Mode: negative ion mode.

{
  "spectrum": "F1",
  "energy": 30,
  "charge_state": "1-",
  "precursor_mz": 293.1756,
  "data": [[61.988,19],[129.977,12],[192.117,23,"C12H16O2-•"],[193.160,100,"C13H21O-"],[249.187,47],[293.176,63,"C17H25O4- (precursor)"]]
}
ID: Ion formula C17H25O4-; adduct and structure open. Confidence 0.99. It comes off at 23.8 min.

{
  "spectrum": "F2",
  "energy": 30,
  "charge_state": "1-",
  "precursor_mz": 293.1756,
  "data": [[61.988,21],[192.116,19,"C12H16O2-•"],[193.159,100,"C13H21O-"],[208.073,23,"C11H12O4-•"],[208.848,12],[249.187,45,"C16H25O2- (CO2 lost)"],[293.178,48,"C17H25O4- (precursor)"]]
}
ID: Ion formula C17H25O4-; adduct and structure open. Confidence 0.99. It comes off at 23.9 min.

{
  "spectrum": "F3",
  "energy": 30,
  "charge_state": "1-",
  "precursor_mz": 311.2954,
  "data": [[83.025,32],[146.966,26],[223.207,70,"C15H27O- (C5H12O lost)"],[311.294,100,"C20H39O2- (precursor)"]]
}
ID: Ion formula C20H39O2-; adduct and structure open. Confidence 0.99. It comes off at 23.8 min.

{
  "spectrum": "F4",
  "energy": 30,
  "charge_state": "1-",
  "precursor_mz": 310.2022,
  "data": [[59.014,3],[61.988,21],[80.917,2],[83.025,3],[98.025,100,"C4H4NO2-"],[146.966,13],[223.207,13,"C15H27O- (C2HNO3 lost)"],[248.202,14,"C16H26NO- (CH2O3 lost)"],[266.213,18,"C16H28NO2- (CO2 lost)"],[267.196,7,"C16H27O3- (HNCO lost)"],[278.916,3],[292.193,5,"C17H26NO3- (H2O lost)"],[310.205,6,"C17H28NO4- (precursor)"]]
}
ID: Tentative composition C17H28NO4-. Confidence 0.86. It comes off at 23.7 min.

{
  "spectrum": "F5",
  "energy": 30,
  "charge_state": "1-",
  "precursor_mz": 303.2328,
  "data": [[59.007,37],[59.014,54,"C2H3O2-"],[100.934,47],[121.030,50,"C7H5O2-"],[303.234,100,"C20H31O2- (precursor)"]]
}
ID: Ion formula C20H31O2-; adduct and structure open. Confidence 0.93. It comes off at 23.8 min.

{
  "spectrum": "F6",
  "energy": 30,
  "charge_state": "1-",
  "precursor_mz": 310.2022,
  "data": [[82.869,21],[98.025,100,"C4H4NO2-"],[123.989,18],[138.127,21],[266.212,29,"C16H28NO2- (CO2 lost)"]]
}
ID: Ion formula C17H28NO4-; adduct and structure open. Confidence 0.94. It comes off at 23.8 min.

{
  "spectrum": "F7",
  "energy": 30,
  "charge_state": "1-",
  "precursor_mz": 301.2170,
  "data": [[59.014,18,"C2H3O2-"],[121.029,100,"C7H5O2-"],[152.865,11],[296.727,9],[301.215,21,"C20H29O2- (precursor)"]]
}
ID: Ion formula C20H29O2-; adduct and structure open. Confidence 0.99. It comes off at 23.8 min.

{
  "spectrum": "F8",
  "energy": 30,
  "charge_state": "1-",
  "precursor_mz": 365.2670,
  "data": [[59.014,8,"C2H3O2-"],[118.970,11],[119.947,11],[121.029,7],[163.945,4],[283.264,100,"C18H35O2- (C2H3NaO2 lost)"],[365.267,15,"C20H38NaO4- (precursor)"]]
}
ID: Ion formula C20H38NaO4-; adduct and structure open. This ion alone may not settle the call. Confidence 0.91. It comes off at 23.8 min.

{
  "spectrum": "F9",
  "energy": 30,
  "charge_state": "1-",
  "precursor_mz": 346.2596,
  "data": [[59.014,100,"C2H3O2-"],[89.925,10],[121.030,10,"C7H5O2-"],[123.998,9],[235.974,18],[309.870,9]]
}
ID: Ion formula C18H36NO5-; adduct and structure open. Confidence 0.98. It comes off at 23.8 min.
Ranked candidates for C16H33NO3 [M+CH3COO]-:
- 28% Lauryl diethanolamide, CCCCCCCCCCCC(=O)N(CCO)CCO
- 4% N-[2-(2-hydroxyethoxy)ethyl]dodecanamide, CCCCCCCCCCCC(=O)NCCOCCO
- 68% not listed

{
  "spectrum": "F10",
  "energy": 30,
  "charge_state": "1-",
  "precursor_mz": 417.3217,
  "data": [[59.014,100,"C2H3O2-"],[63.959,12],[194.240,11],[323.136,11]]
}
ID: Ion formula C23H45O6-; adduct and structure open. Confidence 0.96. It comes off at 23.8 min.

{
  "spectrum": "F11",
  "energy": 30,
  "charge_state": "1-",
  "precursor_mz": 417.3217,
  "data": [[59.014,100,"C2H3O2-"],[182.788,10],[224.741,10],[276.087,9]]
}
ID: Ion formula C23H45O6-; adduct and structure open. Confidence 0.97. It comes off at 23.9 min.

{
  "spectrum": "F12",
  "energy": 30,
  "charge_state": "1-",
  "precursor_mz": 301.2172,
  "data": [[59.014,11,"C2H3O2-"],[101.075,7],[103.084,7],[121.029,100,"C7H5O2-"],[301.217,24,"C20H29O2- (precursor)"]]
}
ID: Ion formula C20H29O2-; adduct and structure open. Confidence 0.95. It comes off at 23.9 min.

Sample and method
Sample origin: Caenorhabditis elegans
Acquired on: Thermo Orbitrap ID-X Tribrid
Preparation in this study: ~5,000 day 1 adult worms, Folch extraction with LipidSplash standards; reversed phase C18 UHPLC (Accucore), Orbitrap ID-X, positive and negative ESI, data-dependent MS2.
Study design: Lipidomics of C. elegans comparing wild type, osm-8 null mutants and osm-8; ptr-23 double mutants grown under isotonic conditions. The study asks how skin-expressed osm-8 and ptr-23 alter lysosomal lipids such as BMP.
Time: day 1 adult
Method: negative mode lipidomics, C18
Medium: NGM plates with OP50, 51 mM NaCl
Material: whole worms (day 1 adults)
Genotype: wild type
Dataset: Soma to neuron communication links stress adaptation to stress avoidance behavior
